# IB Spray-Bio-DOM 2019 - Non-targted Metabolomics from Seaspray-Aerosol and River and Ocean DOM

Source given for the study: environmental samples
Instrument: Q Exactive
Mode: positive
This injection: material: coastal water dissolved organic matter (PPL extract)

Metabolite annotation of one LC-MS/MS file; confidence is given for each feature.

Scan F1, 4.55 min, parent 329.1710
81.0701|20 "C6H9+"
83.0606|11 "C4H7N2+"
84.0446|26 "C4H6NO+"
109.0650|33 "C7H9O+"
137.0599|44 "C8H9O2+ (C7H16N2O4 lost)"
141.0912|14 "C8H13O2+ (C7H12N2O4 lost)"
143.0817|34 "C6H11N2O2+ (C9H14O4 lost)"
144.0657|100 "C6H10NO3+ (C9H15NO3 lost)"
169.0861|14 "C9H13O3+ (C6H12N2O3 lost)"
186.1127|11 "C9H16NO3+ (C6H9NO3 lost)"
Ion C15H25N2O6+, likely [M+H]+ of C15H24N2O6; structure open. Class: Carboxylic acids and derivatives.
Ranked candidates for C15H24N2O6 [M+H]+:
  0.13 COC(=O)CCCCC=CC(=O)NC(CCC(N)=O)C(=O)OC (in silico)
  0.87 other

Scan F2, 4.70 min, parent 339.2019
87.0442|7 "C4H7O2+"
89.0598|20 "C4H9O2+"
101.0598|60 "C5H9O2+"
113.0598|18 "C6H9O2+"
117.0547|100 "C5H9O3+"
133.0860|15
161.0811|3
Ion C15H31O8+, likely [M+H]+ of C15H30O8; structure open.

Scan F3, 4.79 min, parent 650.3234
87.0442|3
89.0599|31 "C4H9O2+"
117.0549|100 "C5H9O3+"
133.0862|24
155.0341|7 "C7H7O4+"
161.0811|12 "C7H13O4+"
177.1127|6 "C8H17O4+"
182.1907|54 "C12H24N+"
183.1941|14
443.2502|13 "C19H39O11+"
Ion formula C26H52NO17+; adduct and structure open. Class: Organooxygen compounds.

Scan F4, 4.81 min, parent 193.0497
105.0700|8 "C8H9+ (C2O4 lost)"
117.0548|16
119.0858|7
133.0652|5
133.1014|10
147.1170|5
175.0391|10 "C10H7O3+ (H2O lost)"
175.0753|5
179.0341|83 "C9H7O4+ (CH2 lost)"
193.0499|100 "C10H9O4+ precursor"
Ion C10H9O4+, likely [M+H]+ of C10H8O4; structure open.

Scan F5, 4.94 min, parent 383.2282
87.0443|13 "C4H7O2+"
89.0599|56 "C4H9O2+"
101.0599|100 "C5H9O2+"
113.0599|24 "C6H9O2+"
133.0861|25
177.0549|6 "C10H9O3+"
177.1125|7 "C8H17O4+"
Ion C17H35O9+, likely [M+H]+ of C17H34O9; structure open.

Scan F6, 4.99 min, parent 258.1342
101.0599|14 "C5H9O2+ (C7H11NO3 lost)"
109.0649|9 "C7H9O+ (C5H11NO4 lost)"
129.0548|14 "C6H9O3+ (C6H11NO2 lost)"
130.0865|15 "C6H12NO2+ (C6H8O3 lost)"
137.0600|9 "C8H9O2+ (C4H11NO3 lost)"
138.0914|7 "C8H12NO+ (C4H8O4 lost)"
166.0858|14 "C9H12NO2+ (C3H8O3 lost)"
184.0971|9 "C9H14NO3+ (C3H6O2 lost)"
198.1126|37 "C10H16NO3+ (C2H4O2 lost)"
226.1078|100 "C11H16NO4+ (CH4O lost)"
Ion formula C12H20NO5+; adduct and structure open.

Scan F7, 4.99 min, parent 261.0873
190.0501|100 "C10H8NO3+ (C3H5NO lost)"
201.0665|11 "C11H9N2O2+ (C2H4O2 lost)"
229.0620|3
261.0892|12 "C13H13N2O4+ precursor"
Ion C13H13N2O4+, likely [M+H]+ of C13H12N2O4; structure open.

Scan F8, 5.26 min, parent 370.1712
89.0599|29 "C4H9O2+"
101.0599|11 "C5H9O2+"
103.0391|8 "C4H7O3+"
115.0756|73 "C6H11O2+"
117.0548|100 "C5H9O3+"
129.0548|21 "C6H9O3+"
133.0861|38
219.0865|5 "C9H15O6+ (C5H13NO4 lost)"
221.1386|4 "C10H21O5+ (C4H7NO5 lost)"
321.1913|8
Ion C14H28NO10+, likely [M+NH4]+ of C14H24O10; structure open. Class: Carboxylic acids and derivatives.

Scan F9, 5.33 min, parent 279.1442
82.0654|9
87.0443|19 "C4H7O2+ (C8H16O5 lost)"
101.0599|100 "C5H9O2+ (C7H14O5 lost)"
117.0548|62 "C5H9O3+ (C7H14O4 lost)"
122.0602|11
134.0967|9
145.0863|9 "C7H13O3+ (C5H10O4 lost)"
148.1123|21
161.0812|8 "C7H13O4+ (C5H10O3 lost)"
175.1235|26
Ion C12H23O7+, likely [M+H]+ of C12H22O7; structure open.

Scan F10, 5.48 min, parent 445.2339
89.0599|9
117.0548|5 "C5H9O3+"
133.0861|3
137.0599|46 "C8H9O2+"
179.0706|16 "C10H11O3+"
249.1604|5 "C14H21N2O2+ (C10H12O4 lost)"
250.1443|100 "C14H20NO3+ (C10H13NO3 lost)"
267.1708|75 "C14H23N2O3+ (C10H10O3 lost)"
445.2351|28 "C24H33N2O6+ precursor"
Ion C24H33N2O6+, likely [M+H]+ of C24H32N2O6; structure open. Class: Phenols.
Ranked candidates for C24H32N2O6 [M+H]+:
  0.50 JBIR-94, COc1cc(CCC(=O)NCCCCNC(=O)CCc2ccc(O)c(OC)c2)ccc1O
  0.05 COc1ccc(CCC(=O)NCCCCNC(=O)CCc2ccc(OC)c(O)c2)cc1O (in silico)
  0.45 other

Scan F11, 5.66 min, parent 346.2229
99.0442|100 "C5H7O2+"
107.0259|5
117.0548|20 "C5H9O3+"
287.1494|4 "C14H23O6+ (C3H9N lost)"
346.2267|24 "C17H32NO6+ precursor"
Ion formula C17H32NO6+; adduct and structure open.

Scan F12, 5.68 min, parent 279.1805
87.0443|100 "C4H7O2+ (C9H20O4 lost)"
105.0548|9 "C4H9O3+ (C9H18O3 lost)"
113.0598|11 "C6H9O2+ (C7H18O4 lost)"
117.0547|9 "C5H9O3+ (C8H18O3 lost)"
117.0911|22 "C6H13O2+ (C7H14O4 lost)"
131.0705|30 "C6H11O3+ (C7H16O3 lost)"
145.0861|61 "C7H13O3+ (C6H14O3 lost)"
163.0967|7 "C7H15O4+ (C6H12O2 lost)"
219.1013|6
261.1129|6
Ion C13H27O6+, likely [M+H]+ of C13H26O6; structure open.

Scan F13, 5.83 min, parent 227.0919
93.0700|7 "C7H9+ (C4H6O5 lost)"
95.0492|11 "C6H7O+ (C5H8O4 lost)"
107.0856|11 "C8H11+ (C3H4O5 lost)"
121.0649|17 "C8H9O+ (C3H6O4 lost)"
121.1013|9 "C9H13+ (C2H2O5 lost)"
123.0442|19 "C7H7O2+ (C4H8O3 lost)"
149.0599|100 "C9H9O2+ (C2H6O3 lost)"
149.0961|10 "C10H13O+ (CH2O4 lost)"
167.0705|48 "C9H11O3+ (C2H4O2 lost)"
167.1068|9
Ion C11H15O5+, likely [M+H]+ of C11H14O5; structure open.

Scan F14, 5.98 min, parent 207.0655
89.0598|14
119.0857|11 "C9H11+ (C2O4 lost)"
133.0286|41 "C8H5O2+ (C3H6O2 lost)"
133.1013|11
147.1170|13
161.0963|10
175.0390|38 "C10H7O3+ (CH4O lost)"
189.0548|36 "C11H9O3+ (H2O lost)"
193.0498|100 "C10H9O4+ (CH2 lost)"
207.0655|46 "C11H11O4+ precursor"
Ion formula C11H11O4+; adduct and structure open.

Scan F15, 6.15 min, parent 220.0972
103.0543|11 "C8H7+ (C4H7NO3 lost)"
131.0493|100 "C9H7O+ (C3H7NO2 lost)"
160.0759|14 "C10H10NO+ (C2H4O2 lost)"
206.0450|3
Ion formula C12H14NO3+; adduct and structure open.

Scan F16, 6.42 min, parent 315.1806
89.0599|43 "C4H9O2+"
93.0700|33 "C7H9+"
119.0857|12 "C9H11+ (C7H16O6 lost)"
121.0650|100 "C8H9O+ (C8H18O5 lost)"
133.0861|20
145.1013|13 "C11H13+ (C5H14O6 lost)"
163.0756|12 "C10H11O2+ (C6H16O4 lost)"
165.0913|31 "C10H13O2+ (C6H14O4 lost)"
177.0913|15
205.0864|13
Ion formula C16H27O6+; adduct and structure open. Another ion of the same compound would help confirm this.

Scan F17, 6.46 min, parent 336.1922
147.0554|20 "C8H7N2O+ (C9H19NO3 lost)"
149.0712|19 "C8H9N2O+ (C9H17NO3 lost)"
167.0943|23 "C9H13NO2+•"
197.0924|20 "C9H13N2O3+ (C8H13NO lost)"
274.1680|42 "C16H22N2O2+•"
275.1759|32 "C16H23N2O2+ (CH3NO2 lost)"
291.1707|19 "C16H23N2O3+ (CH3NO lost)"
318.1813|48 "C17H24N3O3+ (H2O lost)"
319.1648|19 "C17H23N2O4+ (NH3 lost)"
336.1907|100 "C17H26N3O4+ precursor"
Ion C17H26N3O4+, likely [M+H]+ of C17H25N3O4; structure open.

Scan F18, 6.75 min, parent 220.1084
87.0443|44 "C4H7O2+ (C7H7N3 lost)"
105.0701|6 "C8H9+ (C3H5N3O2 lost)"
118.0654|3 "C8H8N+ (C3H6N2O2 lost)"
134.0714|11 "C7H8N3+ (C4H6O2 lost)"
160.0393|4 "C9H6NO2+ (C2H8N2 lost)"
160.0746|5
188.1069|3
202.0941|5
202.1215|4
220.1093|100 "C11H14N3O2+ precursor"
Ion C11H14N3O2+, likely [M+H]+ of C11H13N3O2; structure open.

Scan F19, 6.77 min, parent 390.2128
87.0443|43 "C4H7O2+"
89.0599|26 "C4H9O2+"
93.0701|23 "C7H9+"
103.0392|82 "C4H7O3+"
121.0650|100 "C8H9O+"
131.0705|27 "C6H11O3+"
135.0807|35 "C9H11O+"
165.0913|57 "C10H13O2+"
179.1068|21 "C11H15O2+"
241.1429|19 "C13H21O4+ (C5H11NO4 lost)"
Ion formula C18H32NO8+; adduct and structure open.

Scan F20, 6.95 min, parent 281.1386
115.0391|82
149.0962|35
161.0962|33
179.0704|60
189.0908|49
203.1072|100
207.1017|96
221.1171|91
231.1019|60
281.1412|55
Unknown.

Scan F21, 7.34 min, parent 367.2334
87.0442|9 "C4H7O2+"
89.0599|100 "C4H9O2+"
101.0963|7 "C6H13O+"
103.0755|31 "C5H11O2+"
115.1119|21 "C7H15O+"
117.0548|53 "C5H9O3+"
133.0861|23
147.1018|7 "C7H15O3+"
159.1382|12 "C9H19O2+"
177.1124|19 "C8H17O4+ (C9H18O4 lost)"
Ion C17H35O8+, likely [M+H]+ of C17H34O8; structure open.

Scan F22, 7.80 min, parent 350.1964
99.0442|5 "C5H7O2+"
101.0599|5 "C5H9O2+"
137.0600|100 "C8H9O2+"
137.0961|9 "C9H13O+"
147.0806|3
154.1230|9 "C9H16NO+ (C10H12O4 lost)"
165.0914|25 "C10H13O2+ (C9H15NO3 lost)"
182.1179|9 "C10H16NO2+ (C9H12O3 lost)"
214.1443|12 "C11H20NO3+ (C8H8O2 lost)"
350.1972|4 "C19H28NO5+ precursor"
Ion formula C19H28NO5+; adduct and structure open. Class: Phenols.

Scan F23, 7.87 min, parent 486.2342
85.0286|24 "C4H5O2+"
113.0234|22 "C5H5O3+"
131.0341|24 "C5H7O4+"
151.0755|100 "C9H11O2+"
155.0340|69 "C7H7O4+"
173.0447|42 "C7H9O5+"
175.0756|15 "C11H11O2+"
247.1332|55 "C15H19O3+"
279.1594|28 "C16H23O4+"
305.1021|10
Ion C23H36NO10+, likely [M+NH4]+ of C23H32O10; structure open. Class: Organooxygen compounds.
Ranked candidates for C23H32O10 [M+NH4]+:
  0.10 COC(=O)CCC1(C)CCc2cc(OC3OC(C(=O)OC)C(O)C(O)C3O)c(C)c(C)c2O1 (in silico)
  0.90 other

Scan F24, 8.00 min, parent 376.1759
107.0476|8
221.0970|6
225.0914|9 "C15H13O2+ (C5H13NO4 lost)"
249.0914|13 "C17H13O2+ (C3H13NO4 lost)"
253.0863|6
267.1020|37 "C17H15O3+ (C3H11NO3 lost)"
277.0848|4
291.1961|5
295.0970|100 "C18H15O4+ (C2H11NO2 lost)"
327.1228|18 "C19H19O5+ (CH7NO lost)"
Ion C20H26NO6+, likely [M+NH4]+ of C20H22O6; structure open.

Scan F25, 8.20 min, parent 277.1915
95.0857|17 "C7H11+ (C9H14N2O2 lost)"
100.0395|73 "C4H6NO2+ (C12H19N lost)"
157.1015|12 "C12H13+ (C4H12N2O2 lost)"
176.0708|15 "C10H10NO2+ (C6H15N lost)"
184.1335|100 "C10H18NO2+ (C6H7N lost)"
217.1239|26
245.1180|14
259.1333|14
259.1697|15
263.1317|15
Ion C16H25N2O2+, likely [M+H]+ of C16H24N2O2; structure open.
Ranked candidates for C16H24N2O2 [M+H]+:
  0.33 N-hexyl-N'-phenylbutanediamide, CCCCCCNC(=O)CCC(=O)Nc1ccccc1
  0.67 other

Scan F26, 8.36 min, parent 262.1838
93.0700|11 "C7H9+ (C6H19NO2S lost)"
95.0857|11 "C7H11+ (C6H17NO2S lost)"
97.0649|17 "C6H9O+ (C7H19NOS lost)"
107.0856|15 "C8H11+ (C5H17NO2S lost)"
135.1170|71 "C10H15+ (C3H13NO2S lost)"
143.0891|55 "C8H15S+ (C5H13NO2 lost)"
153.1276|100 "C10H17O+ (C3H11NOS lost)"
185.1000|10 "C10H17OS+ (C3H11NO lost)"
185.1539|36 "C11H21O2+ (C2H7NS lost)"
245.1574|63 "C13H25O2S+ (NH3 lost)"
Precursor ion composition C13H28NO2S+; no structure assigned.

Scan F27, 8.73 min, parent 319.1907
149.0963|15 "C10H13O+ (C9H14O3 lost)"
165.0913|100 "C10H13O2+ (C9H14O2 lost)"
177.0911|14 "C11H13O2+ (C8H14O2 lost)"
189.0911|10
203.1068|27 "C13H15O2+ (C6H12O2 lost)"
259.1332|11
273.1490|12
283.1697|28 "C19H23O2+ (2 H2O lost)"
301.1801|32 "C19H25O3+ (H2O lost)"
319.1905|15 "C19H27O4+ precursor"
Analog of 3,8,12,16-tetramethyl-7,18-dioxatricyclo[13.3.0.06,8]octadeca-2,11,15-trien-17-one (CC1=CCCC2(C)OC2CCC(C)=CC2OC(=O)C(C)=C2CC1); mass difference +1.9793, +O -CH2. Ion C19H27O4+, neutral C19H26O4. The scaffold is a hypothesis.

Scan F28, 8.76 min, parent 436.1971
271.0969|10 "C16H15O4+ (C6H15NO4 lost)"
281.0813|13
313.1075|65
355.1183|100 "C20H19O6+ (C2H11NO2 lost)"
387.1444|28 "C21H23O7+ (CH7NO lost)"
Ion C22H30NO8+, likely [M+NH4]+ of C22H26O8; structure open.

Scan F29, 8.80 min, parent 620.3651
117.0549|100 "C5H9O3+"
121.0650|5 "C8H9O+"
147.0444|29 "C9H7O2+"
161.0813|10 "C7H13O4+"
231.1385|30 "C15H19O2+"
275.1648|20 "C17H23O3+"
319.1912|9 "C19H27O4+"
363.2177|8
585.3282|12 "C30H49O11+ (H2O + NH3 lost)"
620.3672|7 "C30H54NO12+ precursor"
Ion C30H54NO12+, likely [M+NH4]+ of C30H50O12; structure open.

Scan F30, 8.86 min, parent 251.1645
145.1014|56 "C11H13+ (C4H10O3 lost)"
159.0808|100
173.1328|90 "C13H17+ (C2H6O3 lost)"
191.1069|69 "C12H15O2+ (C3H8O lost)"
191.1433|76 "C13H19O+ (C2H4O2 lost)"
209.0967|75
219.1382|95 "C14H19O2+ (CH4O lost)"
233.1177|75
233.1541|88 "C15H21O2+ (H2O lost)"
251.1651|87 "C15H23O3+ precursor"
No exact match. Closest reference: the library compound, CC(C(=O)O)=C1CCC2(C)CCC(=O)C(C)C2C1=O ([M+H]+ 265.1434), shifted by -13.9793 (+H2 -O). So [M+H]+ of C15H22O3. The formula is firmer than the structure.

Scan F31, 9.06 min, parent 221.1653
94.0653|100 "C6H8N+ (C7H13NO lost)"
105.0701|7 "C8H9+ (C5H12N2O lost)"
119.0858|9 "C9H11+ (C4H10N2O lost)"
133.1014|7
137.0712|56 "C7H9N2O+ (C6H12 lost)"
147.1171|12 "C11H15+ (C2H6N2O lost)"
161.0964|13 "C11H13O+ (C2H8N2 lost)"
161.1327|13 "C12H17+ (CH4N2O lost)"
175.1484|7
221.1663|85 "C13H21N2O+ precursor"
Ion C13H21N2O+, likely [M+H]+ of C13H20N2O; structure open. Class: Benzene and substituted derivatives.

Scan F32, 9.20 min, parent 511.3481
87.0443|13 "C4H7O2+"
113.0599|6 "C6H9O2+"
117.0912|4
145.0862|100 "C7H13O3+"
Tentative composition C25H51O10+. Another ion of the same compound would help confirm this.

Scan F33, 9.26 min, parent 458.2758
87.0443|9 "C4H7O2+"
97.1014|16 "C7H13+"
117.0549|100 "C5H9O3+"
143.1070|18 "C8H15O2+"
161.0966|8 "C11H13O+"
245.1544|10 "C16H21O2+"
277.1809|12 "C17H25O3+ (C6H15NO5 lost)"
289.1801|10
363.2174|31 "C21H31O5+ (C2H9NO3 lost)"
423.2383|38 "C23H35O7+ (H2O + NH3 lost)"
Ion C23H40NO8+, likely [M+NH4]+ of C23H36O8; structure open.

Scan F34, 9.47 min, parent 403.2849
95.0857|35 "C7H11+"
199.1485|23 "C15H19+"
209.1331|28 "C16H17+ (C9H22O4 lost)"
227.1437|34 "C16H19O+ (C9H20O3 lost)"
235.1489|40
253.1592|47
317.2271|55 "C24H29+ (CH10O4 lost)"
335.2376|100 "C24H31O+ (CH8O3 lost)"
353.2486|45 "C24H33O2+ (CH6O2 lost)"
367.2647|44 "C25H35O2+ (2 H2O lost)"
Ion formula C25H39O4+; adduct and structure open.

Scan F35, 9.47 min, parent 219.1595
103.0392|37 "C4H7O3+ (C7H16O lost)"
117.0549|100 "C5H9O3+ (C6H14O lost)"
131.0858|11 "C10H11+ (CH12O4 lost)"
135.0654|9 "C5H11O4+ (C6H12 lost)"
145.1015|15
159.0809|10
159.1172|20
173.1330|13
201.1278|12
201.1641|9
Ion C11H23O4+, likely [M+H]+ of C11H22O4; structure open.

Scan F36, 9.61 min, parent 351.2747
81.0702|25 "C6H9+"
89.0599|100 "C4H9O2+"
93.0700|23 "C7H9+"
95.0857|37 "C7H11+"
107.0857|25 "C8H11+"
109.1014|27 "C8H13+"
121.1014|26 "C9H13+"
133.0862|40
147.1171|24 "C11H15+"
273.1854|26
Ion formula C18H39O6+; adduct and structure open. Another ion of the same compound would help confirm this.

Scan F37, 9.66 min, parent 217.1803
105.0701|8 "C8H9+ (C4H16O3 lost)"
107.0857|20 "C8H11+ (C4H14O3 lost)"
111.1170|100 "C8H15+ (C4H10O3 lost)"
121.1014|18 "C9H13+ (C3H12O3 lost)"
139.1120|13 "C9H15O+ (C3H10O2 lost)"
149.0963|23
157.1015|8
167.1069|6
171.1172|6
199.1120|8
Ion C12H25O3+, likely [M+H]+ of C12H24O3; structure open.

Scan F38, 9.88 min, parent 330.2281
81.0702|35 "C6H9+"
84.0446|31 "C4H6NO+"
95.0857|13 "C7H11+"
98.0602|20 "C5H8NO+"
116.0708|61 "C5H10NO2+"
144.0657|90 "C6H10NO3+ (C11H22O2 lost)"
158.0815|37 "C7H12NO3+ (C10H20O2 lost)"
176.0920|100 "C7H14NO4+ (C10H18O lost)"
243.1748|11
271.1697|14
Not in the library, but it fragments like aminoadipic-acid-C10:0 (CCCCCCCCCC(=O)NC(CCCC(=O)O)C(=O)O) offset by +14.0157 = +CH2. Formula C17H31NO5, [M+H]+. The formula is firmer than the structure.
